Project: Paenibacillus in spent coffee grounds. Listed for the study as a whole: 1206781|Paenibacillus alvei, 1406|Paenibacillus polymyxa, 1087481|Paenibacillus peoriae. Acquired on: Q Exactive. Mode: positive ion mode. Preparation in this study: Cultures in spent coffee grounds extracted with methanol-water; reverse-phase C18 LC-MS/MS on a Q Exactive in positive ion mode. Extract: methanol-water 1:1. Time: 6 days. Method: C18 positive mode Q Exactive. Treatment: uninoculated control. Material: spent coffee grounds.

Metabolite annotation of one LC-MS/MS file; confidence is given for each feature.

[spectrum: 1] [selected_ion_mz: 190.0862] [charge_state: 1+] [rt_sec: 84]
81.034,73 <C5H5O+>
122.060,13 <C7H8NO+>
138.986,2
140.034,2
140.071,5 <C7H10NO2+>
162.091,7 <C10H12NO+>
166.981,3
172.076,2
190.086,100 <precursor>
Call: Composition C11H12NO2+; not identified further. Confidence 0.99.
Structure candidates for C11H11NO2 [M+H]+, most likely first: 7% 4-(furan-2-ylmethylamino)phenol, Oc1ccc(NCc2ccco2)cc1; 5% 2-Acetyl-1-furfurylpyrrole, CC(=O)c1cccn1Cc1ccco1; 88% not listed

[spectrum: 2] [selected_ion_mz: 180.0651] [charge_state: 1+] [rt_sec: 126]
56.965,18
89.039,2
97.991,12
108.045,4
110.060,5 <C6H8NO+>
112.040,2
116.002,4
134.061,3
135.045,6 <C8H7O2+>
145.029,7 <C9H5O2+>
152.070,4 <C8H10NO2+>
162.092,3
163.039,100 <C9H7O3+>
180.065,25 <precursor>
Call: Composition C9H10NO3+; not identified further. Class: Cinnamic acids and derivatives. Confidence 1.00.

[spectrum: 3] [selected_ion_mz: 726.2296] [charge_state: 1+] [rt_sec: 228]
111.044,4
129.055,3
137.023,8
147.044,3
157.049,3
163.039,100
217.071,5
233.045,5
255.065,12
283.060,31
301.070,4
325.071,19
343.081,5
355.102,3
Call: No confident match or formula.

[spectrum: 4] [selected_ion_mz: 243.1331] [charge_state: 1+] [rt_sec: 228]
84.045,71 <C4H6NO+>
86.097,100 <C5H12N+>
129.066,9 <C5H9N2O2+>
132.102,73 <C6H14NO2+>
141.066,8
152.107,2 <C9H14NO+>
197.129,66 <C10H17N2O2+>
215.071,3
225.124,3 <C11H17N2O3+>
243.134,15 <precursor>
Call: Level 3: related to the [M+H]+ ion of Pyroglutamylvaline, CC(C)C(NC(=O)C1CCC(=O)N1)C(=O)O, with +CH2 (+14.0157 Da). Formula C11H18N2O4, [M+H]+. Suggests one more CH2 (methylated form or homolog). The scaffold is a hypothesis.

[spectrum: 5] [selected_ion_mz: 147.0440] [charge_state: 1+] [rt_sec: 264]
84.081,2
91.054,24 <C7H7+>
119.049,77 <C8H7O+>
123.965,2
128.951,5
147.044,100 <precursor>
Call: Composition C9H7O2+; not identified further. Confidence 1.00.

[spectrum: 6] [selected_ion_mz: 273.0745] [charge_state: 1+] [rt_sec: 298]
51.983,6
86.928,5
163.039,15 <C9H7O3+>
185.060,13 <C12H9O2+>
199.075,14 <C13H11O2+>
203.070,23 <C12H11O3+>
208.955,7
213.055,49 <C13H9O3+>
227.070,42 <C14H11O3+>
229.086,8 <C14H13O3+>
231.065,100 <C13H11O4+>
245.949,6
255.065,31 <C15H11O4+>
273.076,92 <precursor>
Call: Composition C15H13O5+; not identified further. Confidence 1.00.

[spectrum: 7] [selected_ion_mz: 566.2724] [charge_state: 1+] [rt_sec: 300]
70.066,3
86.097,5 <C5H12N+>
95.061,3
110.071,95 <C5H8N3+>
156.077,100 <C6H10N3O2+>
159.092,68 <C10H11N2+>
170.060,4 <C11H8NO+>
187.088,4 <C11H11N2O+>
197.129,4
213.124,4
297.077,9
315.086,3
325.128,5
566.269,5 <precursor>
Call: Likely formula C28H35N7O6 ([M+H]+, ion C28H36N7O6+). Class: Polypeptides. Confidence 0.98.
Structure candidates, most likely first: 14% CCC(C)C(NC(=O)C1CCC(=O)N1)C(=O)NC(Cc1c[nH]c2ccccc12)C(=O)NC(Cc1cnc[nH]1)C(=O)O as [M+H]+ (in silico); 4% CC(C)CC(NC(=O)C1CCC(=O)N1)C(=O)NC(Cc1c[nH]c2ccccc12)C(=O)NC(Cc1cnc[nH]1)C(=O)O as [M+H]+ (in silico); 3% CCC(C)C(NC(=O)C(N)CCC(=O)O)C(=O)NC(Cc1c[nH]c2ccccc12)C(=O)NC(Cc1cnc[nH]1)C(=O)O as [M+H-H2O]+ (in silico); 79% not listed

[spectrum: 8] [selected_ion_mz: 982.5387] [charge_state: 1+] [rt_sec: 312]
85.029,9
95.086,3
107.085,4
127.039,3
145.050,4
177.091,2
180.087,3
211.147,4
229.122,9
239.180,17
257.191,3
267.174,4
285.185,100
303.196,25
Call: No confident match or formula.

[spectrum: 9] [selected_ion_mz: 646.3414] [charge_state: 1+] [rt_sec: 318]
57.034,9 <C3H5O+>
71.050,44 <C4H7O+>
75.044,6 <C3H7O2+>
83.049,14 <C5H7O+>
85.029,100 <C4H5O2+>
111.044,13 <C6H7O2+>
129.055,49 <C6H9O3+>
147.065,10 <C6H11O4+>
163.040,6 <C9H7O3+>
164.091,4 <C6H14NO4+>
239.179,9 <C18H23+>
285.185,44 <C19H25O2+>
303.195,7 <C19H27O3+>
334.132,4
Call: Likely formula C31H48O13 ([M+NH4]+, ion C31H52NO13+). Class: Prenol lipids. Confidence 0.96.
Structure candidates for C31H48O13 [M+NH4]+, most likely first: 17% C=C1C2CCC3C4(C)CC(OC5OC(CO)C(O)C(O)C5OC5OC(C)C(O)C(O)C5O)CC(C(=O)O)C4CCC3(C2)C1O (in silico); 83% not listed

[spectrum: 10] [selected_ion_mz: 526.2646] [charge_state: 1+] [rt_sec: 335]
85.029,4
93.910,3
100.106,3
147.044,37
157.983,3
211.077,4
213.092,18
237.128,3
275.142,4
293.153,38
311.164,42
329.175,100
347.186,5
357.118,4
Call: Unassigned.

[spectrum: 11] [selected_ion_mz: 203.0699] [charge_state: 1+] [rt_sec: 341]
91.054,3
115.054,6 <C9H7+>
119.086,10 <C9H11+>
133.065,3
143.049,28 <C10H7O+>
147.081,21 <C10H11O+>
161.060,100 <C10H9O2+>
175.076,51 <C11H11O2+>
203.070,26 <precursor>
Call: Composition C12H11O3+; not identified further. Confidence 0.99.

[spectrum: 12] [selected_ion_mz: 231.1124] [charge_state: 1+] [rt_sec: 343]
121.076,57 <C7H9N2+>
122.084,2
139.087,2 <C7H11N2O+>
215.082,2
216.090,6
231.113,100 <precursor>
Call: Likely formula C13H14N2O2 ([M+H]+, ion C13H15N2O2+). Confidence 0.72.

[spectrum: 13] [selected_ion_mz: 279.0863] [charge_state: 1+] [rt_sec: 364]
99.045,3
135.044,4 <C8H7O2+>
141.055,2
145.029,4 <C9H5O2+>
163.039,100 <C9H7O3+>
169.050,99 <C8H9O4+>
214.924,3
279.087,48 <precursor>
Call: C14H15O6+ fits the precursor and fragments; [M+H]+ of C14H14O6. Structure not assigned.

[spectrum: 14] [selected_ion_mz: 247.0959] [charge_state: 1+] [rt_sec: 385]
81.070,7 <C6H9+>
93.070,5
109.065,34 <C7H9O+>
123.045,3 <C7H7O2+>
137.060,36 <C8H9O2+>
155.085,6 <C12H11+>
157.101,2
161.059,4 <C10H9O2+>
183.080,9 <C13H11O+>
201.091,14 <C13H13O2+>
211.075,6 <C14H11O2+>
229.086,9 <C14H13O3+>
232.073,2
247.097,100 <precursor>
Call: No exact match. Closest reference: Oxyresveratrol, Oc1cc(O)cc(C=Cc2ccc(O)cc2O)c1 ([M+H]+ 245.0808), shifted by +2.0157 (+H2). Formula C14H14O4, [M+H]+. The formula is firmer than the structure.

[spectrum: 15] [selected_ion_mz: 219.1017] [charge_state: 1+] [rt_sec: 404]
81.070,20 <C6H9+>
109.065,20 <C7H9O+>
123.044,17 <C7H7O2+>
137.023,19 <C7H5O3+>
139.039,4 <C7H7O3+>
145.065,4 <C10H9O+>
151.039,3 <C8H7O3+>
159.080,5 <C11H11O+>
161.060,4 <C10H9O2+>
173.060,5 <C11H9O2+>
183.080,6 <C13H11O+>
201.055,7
201.091,9 <C13H13O2+>
219.102,100 <precursor>
Call: Best ion formula, uncertain: C13H15O3+. Confidence 0.69.

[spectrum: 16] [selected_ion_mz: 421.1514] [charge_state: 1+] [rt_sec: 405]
57.070,12 <C4H9+>
85.065,10 <C5H9O+>
95.049,6 <C6H7O+>
111.044,6 <C6H7O2+>
145.029,4
163.039,100 <C9H7O3+>
241.108,26 <C12H17O5+>
251.063,2
286.883,2
291.099,2
319.083,6
372.460,2
Call: Composition C21H25O9+; not identified further. Confidence 0.99.

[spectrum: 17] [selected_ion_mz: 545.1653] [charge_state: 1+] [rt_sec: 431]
145.028,19 <C9H5O2+>
163.039,25 <C9H7O3+>
163.075,6 <C10H11O2+>
177.055,44 <C10H9O3+>
191.070,100 <C11H11O3+>
Call: Level 3: related to the [M+H]+ ion of 4-Caffeoyl-5-feruloylquinic acid, COc1cc(C=CC(=O)OC2CC(O)(C(=O)O)CC(O)C2OC(=O)C=Cc2ccc(O)c(O)c2)ccc1O, with +CH2 (+14.0157 Da). Likely C27H28O12, observed as [M+H]+. Likely change: one more CH2 (methylated form or homolog). The link is tentative.

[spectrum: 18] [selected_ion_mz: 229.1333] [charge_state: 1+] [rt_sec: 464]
57.070,8 <C4H9+>
69.034,7 <C4H5O+>
81.034,4 <C5H5O+>
85.065,6 <C5H9O+>
97.028,3
105.070,30 <C8H9+>
125.071,54 <C6H9N2O+>
127.039,5
163.941,2
164.942,2
183.117,1
211.095,1
229.134,100 <precursor>
Call: Composition C14H17N2O+; not identified further. Confidence 0.99.

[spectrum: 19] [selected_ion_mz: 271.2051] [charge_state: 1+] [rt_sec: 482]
81.070,16 <C6H9+>
95.086,22 <C7H11+>
105.070,13 <C8H9+>
109.101,10 <C8H13+>
131.086,10 <C10H11+>
147.117,13 <C11H15+>
159.117,11 <C12H15+>
161.133,10 <C12H17+>
189.127,9 <C13H17O+>
197.132,12 <C15H17+>
225.163,13 <C17H21+>
243.212,12 <C18H27+>
253.195,50 <C19H25+>
271.206,100 <precursor>
Call: Composition C19H27O+; not identified further. Confidence 1.00.

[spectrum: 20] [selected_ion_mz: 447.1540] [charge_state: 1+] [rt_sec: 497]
81.034,100 <C5H5O+>
130.065,20 <C9H8N+>
137.060,3
163.039,69 <C9H7O3+>
188.071,3
196.075,13 <C13H10NO+>
200.072,4
210.091,3
222.092,9 <C15H12NO+>
268.097,27 <C16H14NO3+>
285.123,20 <C16H17N2O3+>
359.139,12 <C22H19N2O3+>
401.150,8 <C24H21N2O4+>
447.154,4 <precursor>
Call: Likely formula C25H22N2O6 ([M+H]+, ion C25H23N2O6+). Class: Carboxylic acids and derivatives. Confidence 1.00.
Structure candidates for C25H22N2O6 [M+H]+, most likely first: 22% O=C(O)C(Cc1c[nH]c2ccccc12)N(Cc1ccco1)C(=O)C=Cc1ccc(O)c(O)c1 (in silico); 78% not listed
